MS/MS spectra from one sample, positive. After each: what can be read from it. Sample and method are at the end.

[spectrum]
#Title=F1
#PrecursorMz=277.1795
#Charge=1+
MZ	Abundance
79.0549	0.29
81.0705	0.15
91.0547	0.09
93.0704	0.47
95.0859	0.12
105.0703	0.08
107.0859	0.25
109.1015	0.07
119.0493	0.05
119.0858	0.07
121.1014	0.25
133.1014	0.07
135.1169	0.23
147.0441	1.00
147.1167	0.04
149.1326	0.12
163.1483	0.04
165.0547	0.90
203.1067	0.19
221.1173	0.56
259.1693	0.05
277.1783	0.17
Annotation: Peaks explained: 221.1173 C13H17O3+, 165.0547 C9H9O3+, 147.0441 C9H7O2+, 121.1014 C9H13+, 93.0704 C7H9+, 79.0549 C6H7+. The ion is C17H25O3+. Eluted at 709 s.

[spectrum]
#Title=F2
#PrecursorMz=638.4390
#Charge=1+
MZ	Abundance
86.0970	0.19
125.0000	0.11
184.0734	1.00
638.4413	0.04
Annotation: The ion is C32H65NO9P+. Eluted at 720 s.

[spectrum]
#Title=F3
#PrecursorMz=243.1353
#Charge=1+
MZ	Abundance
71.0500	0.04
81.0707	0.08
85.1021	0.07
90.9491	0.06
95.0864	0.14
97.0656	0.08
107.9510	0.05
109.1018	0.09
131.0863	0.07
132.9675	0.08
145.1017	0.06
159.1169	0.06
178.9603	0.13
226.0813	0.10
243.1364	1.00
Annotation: The ion is C14H20NaO2+. Another ion of the same compound would help confirm this. Eluted at 724 s.

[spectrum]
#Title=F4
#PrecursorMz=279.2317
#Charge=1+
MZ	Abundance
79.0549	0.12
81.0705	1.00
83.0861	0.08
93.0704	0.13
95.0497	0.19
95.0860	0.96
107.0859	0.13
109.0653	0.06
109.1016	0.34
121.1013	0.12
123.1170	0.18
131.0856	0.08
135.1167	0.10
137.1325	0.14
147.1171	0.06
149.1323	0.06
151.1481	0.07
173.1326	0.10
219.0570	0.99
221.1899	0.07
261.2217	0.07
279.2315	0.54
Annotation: The ion is C18H31O2+. Eluted at 729 s.

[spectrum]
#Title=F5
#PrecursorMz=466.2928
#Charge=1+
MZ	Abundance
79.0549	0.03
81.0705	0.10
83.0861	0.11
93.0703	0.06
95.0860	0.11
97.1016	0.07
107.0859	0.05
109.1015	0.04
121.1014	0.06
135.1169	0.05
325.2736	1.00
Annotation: [M+H]+ of LPE 17:1, C22H44NO7P (rule-based lipid annotation). Eluted at 732 s.

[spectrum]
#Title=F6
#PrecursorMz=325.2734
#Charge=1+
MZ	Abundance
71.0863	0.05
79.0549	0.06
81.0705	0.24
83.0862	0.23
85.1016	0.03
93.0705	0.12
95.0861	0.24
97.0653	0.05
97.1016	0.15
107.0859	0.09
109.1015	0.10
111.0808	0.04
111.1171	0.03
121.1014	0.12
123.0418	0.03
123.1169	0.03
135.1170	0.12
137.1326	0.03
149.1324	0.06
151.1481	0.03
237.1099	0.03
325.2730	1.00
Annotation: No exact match. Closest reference: MG 16:1 ([M+H-H2O]+ 311.2581), shifted by +14.0157 (+CH2). Ion formula C20H37O3+. Reads as one more CH2 (methylated form or homolog). The formula is firmer than the structure. Possibly an in-source product of F5. Eluted at 733 s.

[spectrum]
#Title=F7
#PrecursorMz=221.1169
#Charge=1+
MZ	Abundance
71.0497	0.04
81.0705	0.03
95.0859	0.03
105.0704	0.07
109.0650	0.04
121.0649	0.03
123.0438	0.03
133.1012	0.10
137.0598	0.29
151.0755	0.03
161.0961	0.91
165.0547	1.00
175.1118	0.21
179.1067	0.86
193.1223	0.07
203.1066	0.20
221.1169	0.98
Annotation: Likely formula C13H16O3 ([M+H]+, ion C13H17O3+). Eluted at 734 s.
Chance of each structure for C13H16O3 [M+H]+: CC(=O)C=CC12OC1(C)C=CC(=O)C2(C)C, p=0.29 | 7-tert-butyl-1-oxaspiro[4.5]deca-6,9-diene-2,8-dione, CC(C)(C)C1=CC2(C=CC1=O)CCC(=O)O2, p=0.05 | none of these, p=0.66

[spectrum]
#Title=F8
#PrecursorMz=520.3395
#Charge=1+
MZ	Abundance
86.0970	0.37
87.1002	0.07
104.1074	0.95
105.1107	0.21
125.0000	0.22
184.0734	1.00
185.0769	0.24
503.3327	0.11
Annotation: Fragment formulas: 184.0734 C5H15NO4P+, 125.0000 C2H6O4P+, 104.1074 C5H14NO+, 86.0970 C5H12N+. [M+H]+ of LPC 18:2, C26H50NO7P (rule-based lipid annotation). Eluted at 736 s.

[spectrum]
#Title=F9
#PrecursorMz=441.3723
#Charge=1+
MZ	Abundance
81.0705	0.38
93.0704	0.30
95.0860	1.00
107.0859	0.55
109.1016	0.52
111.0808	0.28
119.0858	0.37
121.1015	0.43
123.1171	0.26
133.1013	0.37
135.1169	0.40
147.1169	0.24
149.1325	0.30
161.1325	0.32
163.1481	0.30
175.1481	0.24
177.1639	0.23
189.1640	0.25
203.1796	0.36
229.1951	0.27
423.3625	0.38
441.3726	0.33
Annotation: Assigned ions: 109.1016 C8H13+, 107.0859 C8H11+, 95.0860 C7H11+. The ion is C30H49O2+. Class: Prenol lipids. Eluted at 741 s.

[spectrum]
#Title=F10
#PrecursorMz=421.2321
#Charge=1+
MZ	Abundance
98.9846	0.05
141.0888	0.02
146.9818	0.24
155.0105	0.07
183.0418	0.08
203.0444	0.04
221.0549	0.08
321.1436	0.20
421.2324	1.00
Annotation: Assigned ions: 221.0549 C6H15NaO5P+, 203.0444 C6H13NaO4P+, 146.9818 C2H5NaO4P+. Putatively Tri(butoxyethyl)phosphate (C18H39O7P, [M+Na]+): CCCCOCCOP(=O)(OCCOCCCC)OCCOCCCC Isomers are not excluded. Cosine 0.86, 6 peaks. Eluted at 742 s.

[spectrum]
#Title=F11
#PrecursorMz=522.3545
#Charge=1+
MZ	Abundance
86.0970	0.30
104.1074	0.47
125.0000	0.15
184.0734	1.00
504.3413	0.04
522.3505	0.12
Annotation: [M+H]+ of LPC 18:1, C26H52NO7P (rule-based lipid annotation). Eluted at 747 s.

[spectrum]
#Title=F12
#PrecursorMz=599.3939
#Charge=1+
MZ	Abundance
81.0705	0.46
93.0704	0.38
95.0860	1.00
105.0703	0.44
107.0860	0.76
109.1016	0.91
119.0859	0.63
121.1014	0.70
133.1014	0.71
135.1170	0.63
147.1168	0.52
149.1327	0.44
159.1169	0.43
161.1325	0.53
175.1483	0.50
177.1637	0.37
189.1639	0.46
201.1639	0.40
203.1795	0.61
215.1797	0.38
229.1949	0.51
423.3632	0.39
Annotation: The ion is C36H55O7+. Eluted at 750 s.

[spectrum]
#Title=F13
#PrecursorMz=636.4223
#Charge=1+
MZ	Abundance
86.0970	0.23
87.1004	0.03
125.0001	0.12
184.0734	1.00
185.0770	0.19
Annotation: The ion is C32H63NO9P+. Eluted at 754 s.

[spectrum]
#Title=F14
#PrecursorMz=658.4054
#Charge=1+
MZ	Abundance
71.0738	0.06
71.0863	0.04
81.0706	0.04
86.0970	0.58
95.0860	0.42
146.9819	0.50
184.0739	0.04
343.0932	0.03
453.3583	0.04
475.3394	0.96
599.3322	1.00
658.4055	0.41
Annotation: The ion is C32H62NNaO9P+. Another ion of the same compound would help confirm this. Eluted at 756 s.

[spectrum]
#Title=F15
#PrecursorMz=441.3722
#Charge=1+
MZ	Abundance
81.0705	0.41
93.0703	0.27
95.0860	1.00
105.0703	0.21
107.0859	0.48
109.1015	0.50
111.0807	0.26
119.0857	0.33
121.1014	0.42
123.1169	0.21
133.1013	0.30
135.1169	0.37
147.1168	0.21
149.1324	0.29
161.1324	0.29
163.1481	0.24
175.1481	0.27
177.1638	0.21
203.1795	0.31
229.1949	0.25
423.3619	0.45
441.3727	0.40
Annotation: Fragment formulas: 109.1015 C8H13+, 107.0859 C8H11+, 95.0860 C7H11+. The ion is C30H49O2+. Eluted at 766 s.

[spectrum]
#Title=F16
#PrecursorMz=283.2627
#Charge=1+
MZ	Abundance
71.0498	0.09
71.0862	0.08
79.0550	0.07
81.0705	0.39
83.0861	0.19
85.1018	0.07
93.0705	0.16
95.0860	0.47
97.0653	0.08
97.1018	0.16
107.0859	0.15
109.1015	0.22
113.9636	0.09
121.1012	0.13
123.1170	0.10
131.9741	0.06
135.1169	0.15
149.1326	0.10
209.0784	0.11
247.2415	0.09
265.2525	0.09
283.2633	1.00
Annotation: Main product ions: 109.1015 C8H13+, 97.1018 C7H13+, 95.0860 C7H11+, 93.0705 C7H9+, 83.0861 C6H11+, 81.0705 C6H9+. [M+H]+ of C18H34O2. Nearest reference: FA 18:1; the fit is partial. Eluted at 767 s.

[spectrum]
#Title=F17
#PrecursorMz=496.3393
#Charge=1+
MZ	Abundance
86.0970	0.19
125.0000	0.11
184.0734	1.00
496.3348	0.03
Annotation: The ion is C24H51NO7P+. Eluted at 768 s.

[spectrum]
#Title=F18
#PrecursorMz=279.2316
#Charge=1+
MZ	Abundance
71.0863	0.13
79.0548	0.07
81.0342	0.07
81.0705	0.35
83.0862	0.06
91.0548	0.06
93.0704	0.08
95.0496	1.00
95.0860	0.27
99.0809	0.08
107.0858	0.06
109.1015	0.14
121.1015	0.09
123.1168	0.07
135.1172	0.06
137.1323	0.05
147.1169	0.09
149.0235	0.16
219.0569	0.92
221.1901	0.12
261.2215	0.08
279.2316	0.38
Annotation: Fragments: 95.0496 C6H7O+, 81.0705 C6H9+. The ion is C18H31O2+. Eluted at 773 s.

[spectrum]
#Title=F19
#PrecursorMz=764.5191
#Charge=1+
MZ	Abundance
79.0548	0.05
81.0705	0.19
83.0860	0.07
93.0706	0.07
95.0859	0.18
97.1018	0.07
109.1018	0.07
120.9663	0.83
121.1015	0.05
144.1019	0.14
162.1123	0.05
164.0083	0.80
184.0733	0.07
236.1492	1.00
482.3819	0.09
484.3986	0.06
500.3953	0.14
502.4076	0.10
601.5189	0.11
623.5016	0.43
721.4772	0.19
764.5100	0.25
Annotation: Fragment formulas: 236.1492 C10H22NO5+, 164.0083 C2H8NNaO4P+, 81.0705 C6H9+. The ion is C41H76NNaO8P+. Eluted at 781 s.

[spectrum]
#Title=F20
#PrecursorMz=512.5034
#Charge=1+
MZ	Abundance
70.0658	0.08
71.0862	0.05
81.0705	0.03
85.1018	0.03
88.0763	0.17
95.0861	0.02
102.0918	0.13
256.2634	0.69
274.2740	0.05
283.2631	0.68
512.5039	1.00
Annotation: Fragment formulas: 256.2634 C16H34NO+, 102.0918 C5H12NO+, 88.0763 C4H10NO+. The ion is C32H66NO3+. Eluted at 784 s.

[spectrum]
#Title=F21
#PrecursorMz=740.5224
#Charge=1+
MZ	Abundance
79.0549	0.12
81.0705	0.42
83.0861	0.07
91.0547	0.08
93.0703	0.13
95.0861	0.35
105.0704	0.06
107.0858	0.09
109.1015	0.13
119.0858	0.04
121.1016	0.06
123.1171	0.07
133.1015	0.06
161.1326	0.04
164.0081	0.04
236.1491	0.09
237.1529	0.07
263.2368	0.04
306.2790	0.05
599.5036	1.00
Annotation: Peaks explained: 599.5036 C39H67O4+, 109.1015 C8H13+, 95.0861 C7H11+, 81.0705 C6H9+. Fragments are those of a phosphatidylethanolamine. Mass fits PE 36:4, C41H74NO8P, as [M+H]+. Eluted at 784 s.

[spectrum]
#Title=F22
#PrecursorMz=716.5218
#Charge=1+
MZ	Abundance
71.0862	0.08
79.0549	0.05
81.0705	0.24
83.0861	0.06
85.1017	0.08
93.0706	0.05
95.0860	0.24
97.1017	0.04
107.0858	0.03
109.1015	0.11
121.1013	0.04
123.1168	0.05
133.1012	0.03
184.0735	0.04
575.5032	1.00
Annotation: phosphatidylethanolamine; PE 34:2; C39H74NO8P; [M+H]+. Eluted at 789 s.

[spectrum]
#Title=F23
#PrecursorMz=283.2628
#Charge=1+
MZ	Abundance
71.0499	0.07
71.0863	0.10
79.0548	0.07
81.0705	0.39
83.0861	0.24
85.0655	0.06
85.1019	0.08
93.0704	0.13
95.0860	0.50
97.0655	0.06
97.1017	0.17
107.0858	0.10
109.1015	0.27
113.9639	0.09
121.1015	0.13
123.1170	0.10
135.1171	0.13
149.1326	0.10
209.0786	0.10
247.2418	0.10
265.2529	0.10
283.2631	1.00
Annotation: Tentative: FA 18:1 (C18H34O2, [M+H]+). Eluted at 791 s.

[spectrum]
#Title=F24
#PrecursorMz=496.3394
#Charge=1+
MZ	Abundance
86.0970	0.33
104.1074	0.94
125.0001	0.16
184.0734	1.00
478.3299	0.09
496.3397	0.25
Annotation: Level 3: LPC 16:0 | C24H50NO7P | [M+H]+. Eluted at 792 s.

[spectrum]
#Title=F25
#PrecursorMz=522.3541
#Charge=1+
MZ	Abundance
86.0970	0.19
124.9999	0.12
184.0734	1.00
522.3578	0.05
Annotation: Fragment formulas: 184.0734 C5H15NO4P+, 86.0970 C5H12N+. Lipid: LPC 18:1 (C26H52NO7P, [M+H]+). Eluted at 796 s.

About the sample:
Source given for the study: Streptomyces
Mass spectrometer: Q Exactive
Dataset: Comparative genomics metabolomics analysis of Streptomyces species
